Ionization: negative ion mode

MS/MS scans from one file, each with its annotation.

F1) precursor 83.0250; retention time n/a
>20%: 83.0250 [C3H3N2O- precursor]. 5-20%: 68.0012 [C2N2O-•]. <5%: 69.0611, 64.9414.
Call: Likely formula C3H4N2O ([M-H]-, ion C3H3N2O-).
Ranked candidates for C3H4N2O [M-H]-: Cyanoacetamide, N#CCC(N)=O, p=0.11; something else, p=0.89

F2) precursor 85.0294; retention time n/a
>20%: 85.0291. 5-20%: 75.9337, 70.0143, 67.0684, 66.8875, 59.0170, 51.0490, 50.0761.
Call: No confident match or formula.

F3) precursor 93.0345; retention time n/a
>20%: 93.0346 [C6H5O- precursor]. <5%: 84.0324, 73.0114, 65.0392 [C5H5- (CO lost)].
Call: Likely formula C6H6O ([M-H]-, ion C6H5O-).

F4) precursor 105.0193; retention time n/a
>20%: 105.0192 [C3H5O4- precursor], 75.0086 [C2H3O3- (CH2O lost)], 72.9929 [C2HO3- (CH4O lost)], 59.0133 [C2H3O2- (CH2O2 lost)]. 5-20%: 70.0164.
Call: The ion is C3H5O4-.

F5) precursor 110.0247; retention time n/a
>20%: 110.0247 [C5H4NO2- precursor], 82.0297 [C4H4NO- (CO lost)]. 5-20%: 70.9559, 66.0344 [C4H4N- (CO2 lost)].
Call: Likely formula C5H5NO2 ([M-H]-, ion C5H4NO2-).
Ranked candidates for C5H5NO2 [M-H]-: 4-hydroxy-1H-pyrrole-2-carbaldehyde, O=Cc1cc(O)c[nH]1, p=0.13; 2,3-Dihydroxypyridine, Oc1cccnc1O, p=0.09; 2,5-Dihydroxypyridine, Oc1ccc(O)nc1, p=0.07; something else, p=0.71
